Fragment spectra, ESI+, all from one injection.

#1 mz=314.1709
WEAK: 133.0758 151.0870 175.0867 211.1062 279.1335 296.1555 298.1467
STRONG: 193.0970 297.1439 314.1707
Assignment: Ion C14H24N3O5+, likely [M+NH4]+ of C14H20N2O5; structure open. (p = 0.81). Eluted at 64 s.
Fragment ions: 133.0758 C8H9N2+ | 151.0870 C8H11N2O+ | 193.0970 C10H13N2O2+ | 211.1062 C10H15N2O3+ | 279.1335 C14H19N2O4+ (H2O + NH3 lost) | 297.1439 C14H21N2O5+ (NH3 lost) | 314.1707 precursor

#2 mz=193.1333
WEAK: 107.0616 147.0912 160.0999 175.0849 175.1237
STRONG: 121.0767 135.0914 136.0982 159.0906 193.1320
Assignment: Ion C11H17N2O+, likely [M+H]+ of C11H16N2O; structure open. (p = 0.83). Eluted at 67 s.
Fragment ions: 107.0616 C6H7N2+ (C5H10O lost) | 121.0767 C7H9N2+ (C4H8O lost) | 136.0982 C8H12N2+• | 159.0906 C10H11N2+ (CH6O lost) | 160.0999 C10H12N2+• | 175.1237 C11H15N2+ (H2O lost) | 193.1320 precursor

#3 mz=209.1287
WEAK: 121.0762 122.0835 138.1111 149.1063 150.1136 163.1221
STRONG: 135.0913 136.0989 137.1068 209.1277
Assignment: Composition C11H17N2O2+; not identified further. (p = 0.99). Eluted at 72 s.
Fragment ions: 121.0762 C7H9N2+ (C4H8O2 lost) | 122.0835 C7H10N2+• | 136.0989 C8H12N2+• | 137.1068 C8H13N2+ (C3H4O2 lost) | 149.1063 C9H13N2+ (C2H4O2 lost) | 163.1221 C10H15N2+ (CH2O2 lost) | 209.1277 precursor

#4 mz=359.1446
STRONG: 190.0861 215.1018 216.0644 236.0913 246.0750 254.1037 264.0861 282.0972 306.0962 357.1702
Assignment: No confident match or formula. Eluted at 73 s.

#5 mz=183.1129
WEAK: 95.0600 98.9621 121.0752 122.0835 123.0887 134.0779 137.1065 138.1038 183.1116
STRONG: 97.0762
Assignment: Ion C9H15N2O2+, likely [M+H]+ of C9H14N2O2; structure open. (p = 0.92). Eluted at 77 s.
Fragment ions: 95.0600 C5H7N2+ (C4H8O2 lost) | 97.0762 C5H9N2+ (C4H6O2 lost) | 121.0752 C7H9N2+ (C2H6O2 lost) | 122.0835 C7H10N2+• | 137.1065 C8H13N2+ (CH2O2 lost)

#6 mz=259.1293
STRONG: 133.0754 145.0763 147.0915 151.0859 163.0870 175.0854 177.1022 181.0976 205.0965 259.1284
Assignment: Ion C11H19N2O5+, likely [M+H]+ of C11H18N2O5; structure open. (p = 0.96). Eluted at 77 s.
Ranked candidates for C11H18N2O5 [M+H]+: 4-[5-(2,3-dihydroxypropyl)pyrazin-2-yl]butane-1,2,3-triol, OCC(O)Cc1cnc(CC(O)C(O)CO)cn1 (0.19) | 4-[6-(2,3-dihydroxypropyl)pyrazin-2-yl]butane-1,2,3-triol, OCC(O)Cc1cncc(CC(O)C(O)CO)n1 (0.19) | none of these (0.62)
Fragment ions: 133.0754 C8H9N2+ | 145.0763 C9H9N2+ | 151.0859 C8H11N2O+ | 163.0870 C9H11N2O+ (C2H8O4 lost) | 175.0854 C10H11N2O+ (CH8O4 lost) | 177.1022 C10H13N2O+ (CH6O4 lost) | 181.0976 C9H13N2O2+ (C2H6O3 lost) | 205.0965 C11H13N2O2+ (3 H2O lost) | 259.1284 precursor

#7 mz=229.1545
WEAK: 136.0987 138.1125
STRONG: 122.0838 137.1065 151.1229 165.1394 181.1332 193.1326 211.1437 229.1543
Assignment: Ion C11H21N2O3+, likely [M+H]+ of C11H20N2O3; structure open. (p = 0.97). Eluted at 79 s.
Fragment ions: 122.0838 C7H10N2+• | 136.0987 C8H12N2+• | 137.1065 C8H13N2+ (C3H8O3 lost) | 151.1229 C9H15N2+ (C2H6O3 lost) | 165.1394 C10H17N2+ (CH2O2 + H2O lost) | 181.1332 C10H17N2O+ (CH4O2 lost) | 193.1326 C11H17N2O+ (2 H2O lost) | 211.1437 C11H19N2O2+ (H2O lost) | 229.1543 precursor

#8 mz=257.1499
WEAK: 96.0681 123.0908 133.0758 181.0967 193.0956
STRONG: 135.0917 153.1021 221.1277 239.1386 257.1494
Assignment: Ion formula probably C12H21N2O4+. (p = 0.64). Eluted at 80 s.
Ranked candidates for C12H20N2O4 [M+H]+: 4-[5-(3,4-dihydroxybutyl)pyrazin-2-yl]butane-1,2-diol, OCC(O)CCc1cnc(CCC(O)CO)cn1 (0.12) | none of these (0.88)
Fragment ions: 123.0908 C7H11N2+ | 133.0758 C8H9N2+ | 153.1021 C8H13N2O+ | 181.0967 C9H13N2O2+ (C3H8O2 lost) | 193.0956 C10H13N2O2+ (C2H8O2 lost) | 221.1277 C12H17N2O2+ (2 H2O lost) | 239.1386 C12H19N2O3+ (H2O lost) | 257.1494 precursor

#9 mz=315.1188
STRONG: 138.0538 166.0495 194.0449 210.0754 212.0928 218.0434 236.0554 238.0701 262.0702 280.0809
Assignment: Composition C13H19N2O7+; not identified further. (p = 0.94). Eluted at 82 s.
Fragment ions: 138.0538 C7H8NO2+ | 166.0495 C8H8NO3+ | 194.0449 C9H8NO4+ | 210.0754 C10H12NO4+ | 212.0928 C10H14NO4+ | 218.0434 C11H8NO4+ (C2H11NO3 lost) | 236.0554 C11H10NO5+ (C2H9NO2 lost) | 238.0701 C11H12NO5+ (C2H7NO2 lost) | 262.0702 C13H12NO5+ (2 H2O + NH3 lost) | 280.0809 C13H14NO6+ (H2O + NH3 lost)

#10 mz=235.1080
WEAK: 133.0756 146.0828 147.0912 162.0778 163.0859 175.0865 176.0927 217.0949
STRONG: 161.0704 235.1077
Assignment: Ion C12H15N2O3+, likely [M+H]+ of C12H14N2O3; structure open. (p = 0.84). Eluted at 84 s.
Fragment ions: 133.0756 C8H9N2+ | 146.0828 C9H10N2+• | 161.0704 C9H9N2O+ (C3H6O2 lost) | 162.0778 C9H10N2O+• | 163.0859 C9H11N2O+ (C3H4O2 lost) | 175.0865 C10H11N2O+ (C2H4O2 lost) | 235.1077 precursor

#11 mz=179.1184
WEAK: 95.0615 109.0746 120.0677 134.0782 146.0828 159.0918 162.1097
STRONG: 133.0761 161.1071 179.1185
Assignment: Composition C10H15N2O+; not identified further. (p = 0.99). Eluted at 86 s.
Fragment ions: 95.0615 C5H7N2+ (C5H8O lost) | 133.0761 C8H9N2+ (C2H6O lost) | 146.0828 C9H10N2+• | 161.1071 C10H13N2+ (H2O lost) | 179.1185 precursor

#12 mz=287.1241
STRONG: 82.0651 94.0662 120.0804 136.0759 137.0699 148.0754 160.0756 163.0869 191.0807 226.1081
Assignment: Ion C12H19N2O6+, likely [M+H]+ of C12H18N2O6; structure open. (p = 0.92). Eluted at 86 s.
Fragment ions: 82.0651 C5H8N+ | 94.0662 C6H8N+ | 120.0804 C8H10N+ | 136.0759 C8H10NO+ | 137.0699 C7H9N2O+ | 148.0754 C9H10NO+ | 160.0756 C10H10NO+ | 163.0869 C9H11N2O+ | 191.0807 C10H11N2O2+ (C2H8O4 lost) | 226.1081 C11H16NO4+ (CH3NO2 lost)

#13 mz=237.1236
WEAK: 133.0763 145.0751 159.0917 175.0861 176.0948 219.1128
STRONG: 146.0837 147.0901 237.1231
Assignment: Composition C12H17N2O3+; not identified further. (p = 1.00). Eluted at 88 s.
Fragment ions: 133.0763 C8H9N2+ | 145.0751 C9H9N2+ (C3H8O3 lost) | 146.0837 C9H10N2+• | 159.0917 C10H11N2+ (C2H6O3 lost) | 175.0861 C10H11N2O+ (C2H6O2 lost) | 219.1128 C12H15N2O2+ (H2O lost) | 237.1231 precursor

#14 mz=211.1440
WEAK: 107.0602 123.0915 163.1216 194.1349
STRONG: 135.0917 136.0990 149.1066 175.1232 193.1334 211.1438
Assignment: Ion C11H19N2O2+, likely [M+H]+ of C11H18N2O2; structure open. (p = 0.99). Eluted at 90 s.
Fragment ions: 107.0602 C6H7N2+ | 123.0915 C7H11N2+ (C4H8O2 lost) | 136.0990 C8H12N2+• | 149.1066 C9H13N2+ (C2H6O2 lost) | 163.1216 C10H15N2+ (CH4O2 lost) | 175.1232 C11H15N2+ (2 H2O lost) | 193.1334 C11H17N2O+ (H2O lost) | 211.1438 precursor

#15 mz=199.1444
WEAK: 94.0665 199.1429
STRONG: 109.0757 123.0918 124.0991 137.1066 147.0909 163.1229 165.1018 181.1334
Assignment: Composition C10H19N2O2+; not identified further. (p = 0.99). Eluted at 91 s.
Fragment ions: 109.0757 C6H9N2+ (C4H10O2 lost) | 123.0918 C7H11N2+ (C3H8O2 lost) | 137.1066 C8H13N2+ (C2H6O2 lost) | 163.1229 C10H15N2+ (2 H2O lost) | 165.1018 C9H13N2O+ (CH6O lost) | 181.1334 C10H17N2O+ (H2O lost) | 199.1429 precursor

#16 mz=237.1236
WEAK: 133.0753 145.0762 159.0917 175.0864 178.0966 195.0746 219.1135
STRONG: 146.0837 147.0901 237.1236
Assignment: Composition C12H17N2O3+; not identified further. (p = 1.00). Eluted at 91 s.
Fragment ions: 133.0753 C8H9N2+ | 145.0762 C9H9N2+ (C3H8O3 lost) | 146.0837 C9H10N2+• | 159.0917 C10H11N2+ (C2H6O3 lost) | 175.0864 C10H11N2O+ (C2H6O2 lost) | 219.1135 C12H15N2O2+ (H2O lost) | 237.1236 precursor

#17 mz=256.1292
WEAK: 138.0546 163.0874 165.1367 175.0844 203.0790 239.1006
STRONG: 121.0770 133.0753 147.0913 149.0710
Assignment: Composition C11H18N3O4+; not identified further. (p = 1.00). Eluted at 93 s.
Fragment ions: 121.0770 C7H9N2+ | 133.0753 C8H9N2+ | 138.0546 C7H8NO2+ | 149.0710 C8H9N2O+ | 163.0874 C9H11N2O+ (C2H7NO3 lost) | 239.1006 C11H15N2O4+ (NH3 lost)

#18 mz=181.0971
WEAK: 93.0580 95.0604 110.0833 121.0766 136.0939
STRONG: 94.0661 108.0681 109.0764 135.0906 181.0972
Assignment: Composition C9H13N2O2+; not identified further. (p = 1.00). Eluted at 104 s.
Fragment ions: 93.0580 C6H7N+• | 94.0661 C6H8N+ (C3H5NO2 lost) | 95.0604 C5H7N2+ (C4H6O2 lost) | 108.0681 C6H8N2+• | 109.0764 C6H9N2+ (C3H4O2 lost) | 121.0766 C7H9N2+ (C2H4O2 lost) | 181.0972 precursor

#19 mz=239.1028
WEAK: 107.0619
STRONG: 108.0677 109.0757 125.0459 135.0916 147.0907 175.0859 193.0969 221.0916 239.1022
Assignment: Ion C11H15N2O4+, likely [M+H]+ of C11H14N2O4; structure open. (p = 0.96). Eluted at 105 s.
Fragment ions: 108.0677 C6H8N2+• | 109.0757 C6H9N2+ | 125.0459 C6H7NO2+• | 175.0859 C10H11N2O+ (CH2O2 + H2O lost) | 193.0969 C10H13N2O2+ (CH2O2 lost) | 221.0916 C11H13N2O3+ (H2O lost) | 239.1022 precursor

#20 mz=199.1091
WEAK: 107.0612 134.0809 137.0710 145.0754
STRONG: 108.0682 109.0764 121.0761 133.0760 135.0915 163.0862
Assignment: Ion C9H15N2O3+, likely [M+H]+ of C9H14N2O3; structure open. (p = 1.00). Eluted at 113 s.
Ranked candidates for C9H14N2O3 [M+H]+: 2-Methyl-3-(2',3',4'-trihydroxybutyl)pyrazine, Cc1nccnc1CC(O)C(O)CO (0.36) | 4-(6-methylpyrazin-2-yl)butane-1,2,3-triol, Cc1cncc(CC(O)C(O)CO)n1 (0.17) | none of these (0.47)
Fragment ions: 107.0612 C6H7N2+ (C3H8O3 lost) | 108.0682 C6H8N2+• | 109.0764 C6H9N2+ (C3H6O3 lost) | 121.0761 C7H9N2+ (C2H6O3 lost) | 133.0760 C8H9N2+ (CH6O3 lost) | 137.0710 C7H9N2O+ (C2H6O2 lost) | 145.0754 C9H9N2+ (3 H2O lost) | 163.0862 C9H11N2O+ (2 H2O lost)

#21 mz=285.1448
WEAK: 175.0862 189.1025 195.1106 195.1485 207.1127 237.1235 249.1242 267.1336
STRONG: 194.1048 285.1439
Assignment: Ion C13H21N2O5+, likely [M+H]+ of C13H20N2O5; structure open. (p = 0.92). Eluted at 115 s.
Fragment ions: 175.0862 C10H11N2O+ | 189.1025 C11H13N2O+ (C2H8O4 lost) | 194.1048 C10H14N2O2+• | 195.1485 C11H19N2O+ (C2H2O4 lost) | 207.1127 C11H15N2O2+ (C2H6O3 lost) | 237.1235 C12H17N2O3+ (CH4O2 lost) | 249.1242 C13H17N2O3+ (2 H2O lost) | 267.1336 C13H19N2O4+ (H2O lost) | 285.1439 precursor

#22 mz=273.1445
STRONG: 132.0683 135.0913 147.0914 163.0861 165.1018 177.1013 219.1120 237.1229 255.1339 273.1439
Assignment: Ion C12H21N2O5+, likely [M+H]+ of C12H20N2O5; structure open. Likely class: Diazines. (p = 0.99). Eluted at 118 s.
Ranked candidates for C12H20N2O5 [M+H]+: 4-[5-(3,4-dihydroxybutyl)pyrazin-2-yl]butane-1,2,3-triol, OCC(O)CCc1cnc(CC(O)C(O)CO)cn1 (0.18) | none of these (0.82)
Fragment ions: 132.0683 C8H8N2+• | 163.0861 C9H11N2O+ | 165.1018 C9H13N2O+ | 177.1013 C10H13N2O+ (C2H8O4 lost) | 219.1120 C12H15N2O2+ (3 H2O lost) | 237.1229 C12H17N2O3+ (2 H2O lost) | 255.1339 C12H19N2O4+ (H2O lost) | 273.1439 precursor

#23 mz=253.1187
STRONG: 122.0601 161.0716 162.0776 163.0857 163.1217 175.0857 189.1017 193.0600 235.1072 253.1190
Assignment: Ion formula probably C12H17N2O4+. (p = 0.81). Eluted at 119 s.
Fragment ions: 122.0601 C7H8NO+ | 161.0716 C9H9N2O+ (C3H8O3 lost) | 162.0776 C9H10N2O+• | 163.0857 C9H11N2O+ (C3H6O3 lost) | 163.1217 C10H15N2+ (C2H2O4 lost) | 175.0857 C10H11N2O+ (C2H6O3 lost) | 189.1017 C11H13N2O+ (CH2O2 + H2O lost) | 193.0600 C9H9N2O3+ (C3H8O lost) | 235.1072 C12H15N2O3+ (H2O lost) | 253.1190 precursor

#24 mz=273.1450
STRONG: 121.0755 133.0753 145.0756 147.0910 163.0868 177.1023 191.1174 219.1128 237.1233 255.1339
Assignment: Ion C12H21N2O5+, likely [M+H]+ of C12H20N2O5; structure open. (p = 0.99). Eluted at 119 s.
Ranked candidates for C12H20N2O5 [M+H]+: 4-[5-(3,4-dihydroxybutyl)pyrazin-2-yl]butane-1,2,3-triol, OCC(O)CCc1cnc(CC(O)C(O)CO)cn1 (0.18) | none of these (0.82)
Fragment ions: 121.0755 C7H9N2+ | 133.0753 C8H9N2+ | 145.0756 C9H9N2+ | 163.0868 C9H11N2O+ | 177.1023 C10H13N2O+ (C2H8O4 lost) | 191.1174 C11H15N2O+ (CH6O4 lost) | 219.1128 C12H15N2O2+ (3 H2O lost) | 237.1233 C12H17N2O3+ (2 H2O lost) | 255.1339 C12H19N2O4+ (H2O lost)

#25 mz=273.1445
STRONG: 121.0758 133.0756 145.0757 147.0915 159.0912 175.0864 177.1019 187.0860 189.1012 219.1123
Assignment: Ion C12H21N2O5+, likely [M+H]+ of C12H20N2O5; structure open. (p = 0.98). Eluted at 121 s.
Ranked candidates for C12H20N2O5 [M+H]+: 4-[5-(3,4-dihydroxybutyl)pyrazin-2-yl]butane-1,2,3-triol, OCC(O)CCc1cnc(CC(O)C(O)CO)cn1 (0.18) | none of these (0.82)
Fragment ions: 121.0758 C7H9N2+ | 133.0756 C8H9N2+ | 145.0757 C9H9N2+ | 159.0912 C10H11N2+ | 175.0864 C10H11N2O+ (C2H10O4 lost) | 177.1019 C10H13N2O+ (C2H8O4 lost) | 187.0860 C11H11N2O+ (CH10O4 lost) | 189.1012 C11H13N2O+ (CH8O4 lost) | 219.1123 C12H15N2O2+ (3 H2O lost)

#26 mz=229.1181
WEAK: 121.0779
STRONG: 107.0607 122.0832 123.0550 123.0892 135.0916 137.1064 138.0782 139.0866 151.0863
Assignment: Ion C10H17N2O4+, likely [M+H]+ of C10H16N2O4; structure open. (p = 0.99). Eluted at 122 s.
Ranked candidates for C10H16N2O4 [M+H]+: 1-(5-ethylpyrazin-2-yl)butane-1,2,3,4-tetrol, CCc1cnc(C(O)C(O)C(O)CO)cn1 (0.18) | 1-(6-ethylpyrazin-2-yl)butane-1,2,3,4-tetrol, CCc1cncc(C(O)C(O)C(O)CO)n1 (0.14) | 1-(5,6-dimethylpyrazin-2-yl)butane-1,2,3,4-tetrol, Cc1ncc(C(O)C(O)C(O)CO)nc1C (0.04) | none of these (0.64)
Fragment ions: 107.0607 C6H7N2+ | 122.0832 C7H10N2+• | 123.0550 C6H7N2O+ | 137.1064 C8H13N2+ (C2H4O4 lost) | 138.0782 C7H10N2O+• | 139.0866 C7H11N2O+ (C3H6O3 lost) | 151.0863 C8H11N2O+ (C2H6O3 lost)

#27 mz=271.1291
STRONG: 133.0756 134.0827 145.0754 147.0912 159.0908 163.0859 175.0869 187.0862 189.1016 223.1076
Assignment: Ion C12H19N2O5+, likely [M+H]+ of C12H18N2O5; structure open. (p = 0.93). Eluted at 123 s.
Ranked candidates: OCC(O)C=Cc1cnc(CC(O)C(O)CO)cn1 as [M+H]+ (0.43) | 4-[6-(2,3,4-trihydroxybutyl)pyrazin-2-yl]butane-1,2,3-triol, OCC(O)C(O)Cc1cncc(CC(O)C(O)CO)n1 as [M+H-H2O]+ (0.06) | none of these (0.51)
Fragment ions: 133.0756 C8H9N2+ | 134.0827 C8H10N2+• | 145.0754 C9H9N2+ | 159.0908 C10H11N2+ | 163.0859 C9H11N2O+ | 175.0869 C10H11N2O+ (C2H8O4 lost) | 187.0862 C11H11N2O+ (CH8O4 lost) | 189.1016 C11H13N2O+ (CH6O4 lost) | 223.1076 C11H15N2O3+ (CH4O2 lost)

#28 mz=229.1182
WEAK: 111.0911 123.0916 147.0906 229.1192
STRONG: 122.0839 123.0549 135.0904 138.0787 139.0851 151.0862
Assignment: Ion C10H17N2O4+, likely [M+H]+ of C10H16N2O4; structure open. Likely class: Diazines. (p = 0.99). Eluted at 123 s.
Ranked candidates for C10H16N2O4 [M+H]+: 1-(5-ethylpyrazin-2-yl)butane-1,2,3,4-tetrol, CCc1cnc(C(O)C(O)C(O)CO)cn1 (0.18) | 1-(6-ethylpyrazin-2-yl)butane-1,2,3,4-tetrol, CCc1cncc(C(O)C(O)C(O)CO)n1 (0.14) | 1-(5,6-dimethylpyrazin-2-yl)butane-1,2,3,4-tetrol, Cc1ncc(C(O)C(O)C(O)CO)nc1C (0.04) | none of these (0.64)
Fragment ions: 111.0911 C6H11N2+ | 122.0839 C7H10N2+• | 123.0549 C6H7N2O+ | 123.0916 C7H11N2+ | 138.0787 C7H10N2O+• | 151.0862 C8H11N2O+ (C2H6O3 lost) | 229.1192 precursor

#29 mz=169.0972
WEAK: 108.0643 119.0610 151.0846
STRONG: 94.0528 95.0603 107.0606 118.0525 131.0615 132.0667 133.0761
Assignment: Ion C8H13N2O2+, likely [M+H]+ of C8H12N2O2; structure open. (p = 0.96). Eluted at 123 s.
Fragment ions: 94.0528 C5H6N2+• | 95.0603 C5H7N2+ (C3H6O2 lost) | 107.0606 C6H7N2+ (C2H6O2 lost) | 118.0525 C7H6N2+• | 119.0610 C7H7N2+ (CH6O2 lost) | 133.0761 C8H9N2+ (2 H2O lost)

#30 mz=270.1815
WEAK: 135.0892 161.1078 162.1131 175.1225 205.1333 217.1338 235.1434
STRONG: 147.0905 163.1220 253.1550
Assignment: Ion formula probably C13H24N3O3+. (p = 0.51). Eluted at 127 s.
Fragment ions: 161.1078 C10H13N2+ | 162.1131 C7H16NO3+ | 163.1220 C10H15N2+ | 175.1225 C11H15N2+ (C2H9NO3 lost) | 205.1333 C12H17N2O+ (CH7NO2 lost) | 217.1338 C13H17N2O+ (2 H2O + NH3 lost) | 235.1434 C13H19N2O2+ (H2O + NH3 lost) | 253.1550 C13H21N2O3+ (NH3 lost)

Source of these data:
Organism: Solanum tuberosum
MS platform: maXis Impact
Sample metadata: strain: Russet Burbank; treatment: Chips; flesh color: White; material: potato tuber; method: C18 reversed-phase, positive polarity, maXis Impact
Title: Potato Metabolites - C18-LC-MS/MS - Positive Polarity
Tags: Potato metabolites
Accession: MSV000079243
